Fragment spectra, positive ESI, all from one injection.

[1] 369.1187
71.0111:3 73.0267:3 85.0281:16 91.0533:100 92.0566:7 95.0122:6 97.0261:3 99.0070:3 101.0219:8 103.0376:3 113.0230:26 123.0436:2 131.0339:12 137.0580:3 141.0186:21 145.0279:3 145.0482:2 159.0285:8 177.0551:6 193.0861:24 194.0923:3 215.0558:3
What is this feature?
Ion formula C17H21O9+; adduct and structure open. (p = 0.98). RT = 177 s.
Peaks: 193.0861 C11H13O3+; 177.0551 C10H9O3+; 159.0285 C6H7O5+; 141.0186 C6H5O4+; 131.0339 C5H7O4+; 113.0230 C5H5O3+; 95.0122 C5H3O2+; 91.0533 C7H7+; 85.0281 C4H5O2+

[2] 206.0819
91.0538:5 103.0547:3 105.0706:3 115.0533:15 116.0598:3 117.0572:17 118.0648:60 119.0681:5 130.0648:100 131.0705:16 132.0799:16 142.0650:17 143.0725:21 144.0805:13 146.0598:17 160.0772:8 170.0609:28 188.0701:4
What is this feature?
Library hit: Indolelactic acid; C11H11NO3; [M+H]+; O=C(O)C(O)Cc1c[nH]c2ccccc12. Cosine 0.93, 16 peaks. RT = 185 s.
Peaks: 188.0701 C11H10NO2+; 146.0598 C9H8NO+; 144.0805 C10H10N+; 143.0725 C10H9N+•; 142.0650 C10H8N+; 132.0799 C9H10N+ (*Cc1c[nH]c2ccccc12); 130.0648 C9H8N+ indolylmethyl (quinolinium); 118.0648 C8H8N+ (*c1c[nH]c2ccccc12); 117.0572 C8H7N+•; 115.0533 C9H7+; 105.0706 C8H9+; 103.0547 C8H7+; 91.0538 C7H7+

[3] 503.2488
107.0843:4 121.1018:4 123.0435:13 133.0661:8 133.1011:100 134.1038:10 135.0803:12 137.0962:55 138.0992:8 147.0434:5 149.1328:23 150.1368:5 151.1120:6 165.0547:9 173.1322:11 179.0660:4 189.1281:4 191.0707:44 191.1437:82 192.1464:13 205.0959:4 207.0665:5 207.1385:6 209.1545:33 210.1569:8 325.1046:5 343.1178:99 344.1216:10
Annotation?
Likely formula C24H38O11 ([M+H]+, ion C24H39O11+). (p = 0.96). RT = 203 s.
Peaks: 207.1385 C13H19O2+; 191.0707 C11H11O3+; 173.1322 C13H17+; 165.0547 C9H9O3+; 151.1120 C10H15O+; 149.1328 C11H17+; 147.0434 C9H7O2+; 137.0962 C9H13O+; 135.0803 C9H11O+; 133.1011 C10H13+; 123.0435 C7H7O2+

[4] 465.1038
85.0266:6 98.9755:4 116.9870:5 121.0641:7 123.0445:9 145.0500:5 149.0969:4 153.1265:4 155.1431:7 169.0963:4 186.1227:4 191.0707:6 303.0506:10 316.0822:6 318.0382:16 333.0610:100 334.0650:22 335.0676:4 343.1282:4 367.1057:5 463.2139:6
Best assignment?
Ion formula C21H21O12+; adduct and structure open. (p = 1.00). RT = 204 s.
Peaks: 333.0610 C16H13O8+; 303.0506 C15H11O7+; 191.0707 C11H11O3+; 145.0500 C6H9O4+; 123.0445 C7H7O2+; 121.0641 C8H9O+

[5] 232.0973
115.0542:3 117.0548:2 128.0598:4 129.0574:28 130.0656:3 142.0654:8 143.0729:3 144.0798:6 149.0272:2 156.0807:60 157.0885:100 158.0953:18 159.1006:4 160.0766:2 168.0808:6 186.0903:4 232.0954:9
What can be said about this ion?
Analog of 2-hydroxy-3-(1H-indol-3-yl)butanoic acid (CC(c1c[nH]c2ccccc12)C(O)C(=O)O); mass difference +12.0000, +C. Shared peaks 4, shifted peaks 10. So [M+H]+ of C13H13NO3. The scaffold is a hypothesis. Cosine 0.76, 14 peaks. RT = 245 s.
Peaks: 232.0954 C13H14NO3+ precursor; 186.0903 C12H12NO+; 168.0808 C12H10N+; 158.0953 C11H12N+; 157.0885 C11H11N+•; 156.0807 C11H10N+; 144.0798 C10H10N+; 142.0654 C10H8N+; 130.0656 C9H8N+; 129.0574 C9H7N+•; 117.0548 C5H9O3+; 115.0542 C9H7+

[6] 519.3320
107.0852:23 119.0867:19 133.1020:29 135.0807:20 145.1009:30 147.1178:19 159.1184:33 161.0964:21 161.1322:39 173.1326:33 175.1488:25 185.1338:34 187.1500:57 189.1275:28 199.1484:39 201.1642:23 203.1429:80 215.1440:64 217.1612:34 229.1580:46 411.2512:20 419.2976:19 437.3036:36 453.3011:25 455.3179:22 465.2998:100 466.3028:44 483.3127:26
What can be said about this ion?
Likely formula C30H46O7 ([M+H]+, ion C30H47O7+). (p = 0.97). RT = 262 s.
Peaks: 465.2998 C30H41O4+; 437.3036 C29H41O3+; 229.1580 C16H21O+; 203.1429 C14H19O+; 201.1642 C15H21+; 199.1484 C15H19+; 189.1275 C13H17O+; 175.1488 C13H19+; 173.1326 C13H17+; 161.1322 C12H17+; 161.0964 C11H13O+; 145.1009 C11H13+; 135.0807 C9H11O+; 107.0852 C8H11+

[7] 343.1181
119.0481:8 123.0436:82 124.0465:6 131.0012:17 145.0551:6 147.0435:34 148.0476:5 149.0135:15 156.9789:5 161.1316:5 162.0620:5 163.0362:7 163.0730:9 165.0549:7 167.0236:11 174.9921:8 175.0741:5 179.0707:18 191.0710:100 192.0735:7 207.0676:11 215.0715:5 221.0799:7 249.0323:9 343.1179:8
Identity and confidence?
Unknown. RT = 298 s

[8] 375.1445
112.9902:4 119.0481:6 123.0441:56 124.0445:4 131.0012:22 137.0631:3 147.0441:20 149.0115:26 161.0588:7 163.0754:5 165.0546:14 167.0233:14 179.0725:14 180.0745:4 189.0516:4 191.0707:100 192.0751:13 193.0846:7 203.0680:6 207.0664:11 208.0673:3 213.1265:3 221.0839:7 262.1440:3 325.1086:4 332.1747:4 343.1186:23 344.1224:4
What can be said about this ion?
Likely formula C20H22O7 ([M+H]+, ion C20H23O7+). (p = 0.91). RT = 299 s.
Peaks: 193.0846 C11H13O3+; 191.0707 C11H11O3+; 165.0546 C9H9O3+; 163.0754 C10H11O2+; 161.0588 C10H9O2+; 147.0441 C9H7O2+; 123.0441 C7H7O2+; 119.0481 C8H7O+

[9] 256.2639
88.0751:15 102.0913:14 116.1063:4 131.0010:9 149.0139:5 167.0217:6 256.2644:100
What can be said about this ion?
Likely formula C16H33NO ([M+H]+, ion C16H34NO+). (p = 1.00). RT = 469 s.
Chance of each structure for C16H33NO [M+H]+: Palmitamide, CCCCCCCCCCCCCCCC(N)=O 30%; N-methylpentadecanamide, CCCCCCCCCCCCCCC(=O)NC 3%; none of these 67%
Peaks: 256.2644 C16H34NO+ precursor; 116.1063 C6H14NO+; 102.0913 C5H12NO+; 88.0751 C4H10NO+

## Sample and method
Source given for the study: food metagenome
MS platform: maXis
Time: day 13 of fermentation
Method: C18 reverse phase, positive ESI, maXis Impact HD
Extract: methanol
Strain: apple variety Granny
Latitude and longitude as deposited: 33.09 N, 116.64 W
Material: particulate matter from fermenting juice
Study: GFOP - Food - Plate1-26;28
Accession: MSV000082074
